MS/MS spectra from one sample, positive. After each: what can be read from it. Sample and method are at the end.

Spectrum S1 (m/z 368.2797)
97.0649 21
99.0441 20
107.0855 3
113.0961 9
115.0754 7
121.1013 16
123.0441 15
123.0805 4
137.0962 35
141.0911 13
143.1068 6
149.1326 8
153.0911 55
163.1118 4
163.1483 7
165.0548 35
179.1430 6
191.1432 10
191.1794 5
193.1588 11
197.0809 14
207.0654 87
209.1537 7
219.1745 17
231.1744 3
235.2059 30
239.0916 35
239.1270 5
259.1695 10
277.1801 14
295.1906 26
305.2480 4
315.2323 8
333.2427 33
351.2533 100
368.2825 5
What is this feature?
C21H38NO4+; most likely C21H34O4 as [M+NH4]+. No structure assigned. RT 629 s.
Assigned peaks: 97.0649 C6H9O+; 99.0441 C5H7O2+; 113.0961 C7H13O+; 115.0754 C6H11O2+; 121.1013 C9H13+; 123.0441 C7H7O2+; 137.0962 C9H13O+; 141.0911 C8H13O2+; 143.1068 C8H15O2+; 149.1326 C11H17+; 153.0911 C9H13O2+; 163.1483 C12H19+; 165.0548 C9H9O3+; 179.1430 C12H19O+; 191.1432 C13H19O+; 191.1794 C14H23+; 193.1588 C13H21O+; 197.0809 C10H13O4+; 209.1537 C13H21O2+; 219.1745 C15H23O+; 235.2059 C16H27O+; 295.1906 C17H27O4+ (C4H11N lost); 305.2480 C20H33O2+ (CH5NO2 lost); 315.2323 C21H31O2+ (2 H2O + NH3 lost); 333.2427 C21H33O3+ (H2O + NH3 lost); 351.2533 C21H35O4+ (NH3 lost); 368.2825 C21H38NO4+ (precursor)

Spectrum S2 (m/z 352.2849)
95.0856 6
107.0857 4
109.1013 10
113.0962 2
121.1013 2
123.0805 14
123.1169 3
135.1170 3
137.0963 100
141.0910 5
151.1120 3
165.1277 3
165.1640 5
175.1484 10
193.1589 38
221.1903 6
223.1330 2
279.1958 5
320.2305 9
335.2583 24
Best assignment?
The ion is C21H38NO3+. RT 630 s.
Assigned peaks: 95.0856 C7H11+; 109.1013 C8H13+; 123.0805 C8H11O+; 137.0963 C9H13O+; 141.0910 C8H13O2+; 165.1640 C12H21+; 175.1484 C13H19+; 193.1589 C13H21O+; 221.1903 C15H25O+; 279.1958 C17H27O3+ (C4H11N lost); 335.2583 C21H35O3+ (NH3 lost)

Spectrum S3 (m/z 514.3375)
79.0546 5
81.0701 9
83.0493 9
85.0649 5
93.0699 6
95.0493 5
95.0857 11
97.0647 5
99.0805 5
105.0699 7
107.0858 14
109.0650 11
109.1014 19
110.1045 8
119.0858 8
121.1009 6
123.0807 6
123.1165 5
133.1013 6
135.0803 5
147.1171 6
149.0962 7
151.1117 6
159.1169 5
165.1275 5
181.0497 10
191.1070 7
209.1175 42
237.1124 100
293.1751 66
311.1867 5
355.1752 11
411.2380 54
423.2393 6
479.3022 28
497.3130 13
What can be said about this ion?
The ion is C27H48NO8+. RT 636 s.
Assigned peaks: 79.0546 C6H7+; 81.0701 C6H9+; 83.0493 C5H7O+; 85.0649 C5H9O+; 93.0699 C7H9+; 95.0493 C6H7O+; 95.0857 C7H11+; 97.0647 C6H9O+; 99.0805 C6H11O+; 105.0699 C8H9+; 107.0858 C8H11+; 109.0650 C7H9O+; 109.1014 C8H13+; 119.0858 C9H11+; 121.1009 C9H13+; 123.0807 C8H11O+; 123.1165 C9H15+; 133.1013 C10H13+; 135.0803 C9H11O+; 147.1171 C11H15+; 149.0962 C10H13O+; 151.1117 C10H15O+; 159.1169 C12H15+; 165.1275 C11H17O+; 181.0497 C9H9O4+; 191.1070 C12H15O2+; 209.1175 C12H17O3+; 237.1124 C13H17O4+; 293.1751 C17H25O4+; 355.1752 C18H27O7+; 411.2380 C22H35O7+; 479.3022 C27H43O7+ (H2O + NH3 lost)

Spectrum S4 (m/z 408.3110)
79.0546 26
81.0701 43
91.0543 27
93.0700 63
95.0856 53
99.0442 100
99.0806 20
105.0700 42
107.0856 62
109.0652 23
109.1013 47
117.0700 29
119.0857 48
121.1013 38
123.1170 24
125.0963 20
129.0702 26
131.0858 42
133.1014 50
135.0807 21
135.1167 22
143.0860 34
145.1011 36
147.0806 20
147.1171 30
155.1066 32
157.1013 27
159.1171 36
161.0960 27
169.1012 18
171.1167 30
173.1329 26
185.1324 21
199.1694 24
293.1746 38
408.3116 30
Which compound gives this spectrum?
The ion is C24H42NO4+. RT 637 s.
Assigned peaks: 79.0546 C6H7+; 81.0701 C6H9+; 91.0543 C7H7+; 93.0700 C7H9+; 95.0856 C7H11+; 99.0442 C5H7O2+; 99.0806 C6H11O+; 105.0700 C8H9+; 107.0856 C8H11+; 109.0652 C7H9O+; 109.1013 C8H13+; 117.0700 C9H9+; 119.0857 C9H11+; 121.1013 C9H13+; 123.1170 C9H15+; 125.0963 C8H13O+; 129.0702 C10H9+; 131.0858 C10H11+; 133.1014 C10H13+; 135.0807 C9H11O+; 135.1167 C10H15+; 143.0860 C11H11+; 145.1011 C11H13+; 147.0806 C10H11O+; 147.1171 C11H15+; 155.1066 C9H15O2+; 157.1013 C12H13+; 159.1171 C12H15+; 161.0960 C11H13O+; 169.1012 C13H13+; 171.1167 C13H15+; 173.1329 C13H17+; 185.1324 C14H17+; 199.1694 C12H23O2+; 293.1746 C17H25O4+; 408.3116 C24H42NO4+ (precursor)

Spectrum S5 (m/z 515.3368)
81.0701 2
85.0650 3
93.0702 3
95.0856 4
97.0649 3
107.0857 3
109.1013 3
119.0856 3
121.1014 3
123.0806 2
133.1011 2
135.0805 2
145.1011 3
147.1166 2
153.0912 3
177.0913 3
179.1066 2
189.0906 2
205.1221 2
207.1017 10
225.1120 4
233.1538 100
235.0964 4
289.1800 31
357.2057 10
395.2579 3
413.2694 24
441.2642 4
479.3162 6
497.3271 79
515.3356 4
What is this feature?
The ion is C31H47O6+. RT 639 s.
Assigned peaks: 207.1017 C12H15O3+; 225.1120 C12H17O4+; 233.1538 C15H21O2+; 235.0964 C13H15O4+; 289.1800 C18H25O3+; 357.2057 C22H29O4+; 413.2694 C26H37O4+; 479.3162 C31H43O4+ (2 H2O lost); 497.3271 C31H45O5+ (H2O lost); 515.3356 C31H47O6+ (precursor)

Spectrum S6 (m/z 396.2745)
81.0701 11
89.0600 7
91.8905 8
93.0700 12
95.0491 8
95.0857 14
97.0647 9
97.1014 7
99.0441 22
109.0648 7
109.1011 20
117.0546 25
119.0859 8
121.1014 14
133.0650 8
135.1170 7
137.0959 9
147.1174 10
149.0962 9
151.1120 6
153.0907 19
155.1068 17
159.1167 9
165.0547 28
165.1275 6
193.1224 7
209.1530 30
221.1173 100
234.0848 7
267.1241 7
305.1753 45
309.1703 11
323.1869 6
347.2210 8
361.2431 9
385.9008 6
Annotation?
C22H38NO5+; most likely C22H34O5 as [M+NH4]+. No structure assigned. RT 645 s.
Assigned peaks: 81.0701 C6H9+; 93.0700 C7H9+; 95.0491 C6H7O+; 95.0857 C7H11+; 97.0647 C6H9O+; 97.1014 C7H13+; 99.0441 C5H7O2+; 109.0648 C7H9O+; 109.1011 C8H13+; 117.0546 C5H9O3+; 119.0859 C9H11+; 121.1014 C9H13+; 133.0650 C9H9O+; 135.1170 C10H15+; 137.0959 C9H13O+; 147.1174 C11H15+; 149.0962 C10H13O+; 151.1120 C10H15O+; 153.0907 C9H13O2+; 155.1068 C9H15O2+; 159.1167 C12H15+; 165.0547 C9H9O3+; 165.1275 C11H17O+; 193.1224 C12H17O2+; 209.1530 C13H21O2+; 221.1173 C13H17O3+; 309.1703 C17H25O5+ (C5H13N lost); 347.2210 C21H31O4+ (CH7NO lost)

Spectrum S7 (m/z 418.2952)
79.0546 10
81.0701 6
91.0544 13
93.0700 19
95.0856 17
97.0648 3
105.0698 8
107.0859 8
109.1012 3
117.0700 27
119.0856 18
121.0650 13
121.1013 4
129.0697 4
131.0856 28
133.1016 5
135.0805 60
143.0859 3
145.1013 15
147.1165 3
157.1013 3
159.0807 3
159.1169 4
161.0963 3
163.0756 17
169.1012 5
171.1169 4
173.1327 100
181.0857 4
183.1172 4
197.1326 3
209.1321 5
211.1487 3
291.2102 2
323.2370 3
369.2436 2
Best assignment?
C25H40NO4+; most likely C25H36O4 as [M+NH4]+. No structure assigned. RT 646 s.
Assigned peaks: 79.0546 C6H7+; 81.0701 C6H9+; 91.0544 C7H7+; 93.0700 C7H9+; 95.0856 C7H11+; 105.0698 C8H9+; 107.0859 C8H11+; 117.0700 C9H9+; 119.0856 C9H11+; 121.0650 C8H9O+; 121.1013 C9H13+; 131.0856 C10H11+; 133.1016 C10H13+; 135.0805 C9H11O+; 145.1013 C11H13+; 163.0756 C10H11O2+; 169.1012 C13H13+; 171.1169 C13H15+; 173.1327 C13H17+; 181.0857 C10H13O3+; 209.1321 C16H17+

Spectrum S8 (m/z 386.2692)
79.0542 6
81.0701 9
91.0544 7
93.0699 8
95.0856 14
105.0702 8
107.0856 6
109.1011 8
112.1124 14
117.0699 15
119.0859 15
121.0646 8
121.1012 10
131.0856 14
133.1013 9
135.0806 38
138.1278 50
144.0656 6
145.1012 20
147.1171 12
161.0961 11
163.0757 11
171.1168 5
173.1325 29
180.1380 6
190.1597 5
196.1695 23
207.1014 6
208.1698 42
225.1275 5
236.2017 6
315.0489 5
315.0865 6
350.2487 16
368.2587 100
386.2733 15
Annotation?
The ion is C24H36NO3+. RT 649 s.
Assigned peaks: 79.0542 C6H7+; 81.0701 C6H9+; 91.0544 C7H7+; 93.0699 C7H9+; 95.0856 C7H11+; 105.0702 C8H9+; 107.0856 C8H11+; 109.1011 C8H13+; 112.1124 C7H14N+; 117.0699 C9H9+; 119.0859 C9H11+; 121.0646 C8H9O+; 121.1012 C9H13+; 131.0856 C10H11+; 133.1013 C10H13+; 135.0806 C9H11O+; 138.1278 C9H16N+; 144.0656 C6H10NO3+; 145.1012 C11H13+; 147.1171 C11H15+; 161.0961 C11H13O+; 163.0757 C10H11O2+; 171.1168 C13H15+; 173.1325 C13H17+; 180.1380 C11H18NO+; 190.1597 C13H20N+; 196.1695 C12H22NO+; 207.1014 C12H15O3+; 208.1698 C13H22NO+; 225.1275 C16H17O+; 236.2017 C15H26NO+; 350.2487 C24H32NO+ (2 H2O lost); 368.2587 C24H34NO2+ (H2O lost); 386.2733 C24H36NO3+ (precursor)

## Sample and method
Source given for the study: Ocean Environmental Samples
Instrument: Q Exactive
Method: Q Exactive LC-MS
Study: 220420 PlumesBlooms EnvMetabOrbi
Keywords: Ocean
Repository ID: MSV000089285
